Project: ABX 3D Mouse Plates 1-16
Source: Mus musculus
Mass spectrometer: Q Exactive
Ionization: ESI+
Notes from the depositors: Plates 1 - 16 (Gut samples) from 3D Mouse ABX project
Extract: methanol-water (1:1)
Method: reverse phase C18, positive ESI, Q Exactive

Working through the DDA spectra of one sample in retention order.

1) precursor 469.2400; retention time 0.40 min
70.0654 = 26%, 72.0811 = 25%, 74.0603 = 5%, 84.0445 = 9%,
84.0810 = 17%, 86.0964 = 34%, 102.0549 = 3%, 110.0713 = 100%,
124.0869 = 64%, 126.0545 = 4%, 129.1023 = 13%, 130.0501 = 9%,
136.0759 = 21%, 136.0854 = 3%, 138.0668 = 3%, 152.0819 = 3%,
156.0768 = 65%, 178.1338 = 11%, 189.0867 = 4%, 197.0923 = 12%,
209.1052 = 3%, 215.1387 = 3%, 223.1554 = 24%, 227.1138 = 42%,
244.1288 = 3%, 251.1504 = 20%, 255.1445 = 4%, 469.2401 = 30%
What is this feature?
The ion is C20H33N6O7+. Class: Polypeptides. Confidence 0.99.
Peak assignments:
m/z 70.0654 C4H8N+
m/z 72.0811 C4H10N+
m/z 74.0603 C3H8NO+
m/z 84.0445 C4H6NO+
m/z 84.0810 C5H10N+
m/z 86.0964 C5H12N+
m/z 110.0713 C5H8N3+
m/z 124.0869 C6H10N3+
m/z 130.0501 C5H8NO3+
m/z 136.0759 C8H10NO+
m/z 156.0768 C6H10N3O2+
m/z 178.1338 C10H16N3+
m/z 197.0923 C9H13N2O3+
m/z 223.1554 C11H19N4O+
m/z 227.1138 C9H15N4O3+
m/z 251.1504 C12H19N4O2+
m/z 469.2401 precursor

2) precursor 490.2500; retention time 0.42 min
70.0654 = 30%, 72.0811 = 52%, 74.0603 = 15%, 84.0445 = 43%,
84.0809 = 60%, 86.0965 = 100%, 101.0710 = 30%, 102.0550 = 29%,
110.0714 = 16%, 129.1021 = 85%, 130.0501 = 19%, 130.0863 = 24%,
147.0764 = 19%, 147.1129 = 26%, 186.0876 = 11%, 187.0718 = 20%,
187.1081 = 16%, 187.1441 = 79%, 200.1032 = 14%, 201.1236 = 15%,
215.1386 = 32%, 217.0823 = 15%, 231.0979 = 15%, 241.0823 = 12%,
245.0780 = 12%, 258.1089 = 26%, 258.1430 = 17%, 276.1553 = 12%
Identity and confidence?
C20H36N5O9+; most likely C20H35N5O9 as [M+H]+. No structure assigned. Confidence 0.95.
Peak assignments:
m/z 70.0654 C4H8N+
m/z 72.0811 C4H10N+
m/z 74.0603 C3H8NO+
m/z 84.0445 C4H6NO+
m/z 84.0809 C5H10N+
m/z 86.0965 C5H12N+
m/z 101.0710 C4H9N2O+
m/z 102.0550 C4H8NO2+
m/z 110.0714 C5H8N3+
m/z 130.0501 C5H8NO3+
m/z 130.0863 C6H12NO2+
m/z 147.0764 C5H11N2O3+
m/z 147.1129 C6H15N2O2+
m/z 186.0876 C7H12N3O3+
m/z 187.0718 C7H11N2O4+
m/z 187.1081 C8H15N2O3+
m/z 187.1441 C9H19N2O2+
m/z 200.1032 C8H14N3O3+
m/z 201.1236 C9H17N2O3+
m/z 215.1386 C10H19N2O3+
m/z 217.0823 C8H13N2O5+
m/z 231.0979 C9H15N2O5+
m/z 241.0823 C10H13N2O5+
m/z 258.1089 C10H16N3O5+
m/z 276.1553 C11H22N3O5+

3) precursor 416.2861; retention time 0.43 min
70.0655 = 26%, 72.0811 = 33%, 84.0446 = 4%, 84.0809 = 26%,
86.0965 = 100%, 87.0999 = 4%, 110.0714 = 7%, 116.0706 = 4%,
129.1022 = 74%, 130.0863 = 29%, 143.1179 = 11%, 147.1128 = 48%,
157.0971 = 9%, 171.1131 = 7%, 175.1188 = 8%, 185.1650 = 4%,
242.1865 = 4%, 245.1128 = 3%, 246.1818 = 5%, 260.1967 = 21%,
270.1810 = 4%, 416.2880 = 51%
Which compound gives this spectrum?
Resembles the [M+H]+ spectrum of leucylvalyllysine (CC(C)CC(N)C(=O)NC(C(=O)NC(CCCCN)C(=O)O)C(C)C, m/z 359.2653); the precursor differs by +C2H3NO. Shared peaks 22, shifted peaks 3. Ion C19H38N5O5+, neutral C19H37N5O5. The scaffold is a hypothesis.
Peak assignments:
m/z 70.0655 C4H8N+
m/z 72.0811 C4H10N+
m/z 84.0446 C4H6NO+
m/z 84.0809 C5H10N+
m/z 86.0965 C5H12N+
m/z 110.0714 C5H8N3+
m/z 116.0706 C5H10NO2+
m/z 130.0863 C6H12NO2+
m/z 143.1179 C7H15N2O+
m/z 147.1128 C6H15N2O2+
m/z 185.1650 C10H21N2O+
m/z 242.1865 C12H24N3O2+
m/z 245.1128 C10H17N2O5+
m/z 246.1818 C11H24N3O3+
m/z 260.1967 C12H26N3O3+
m/z 270.1810 C13H24N3O3+
m/z 416.2880 precursor
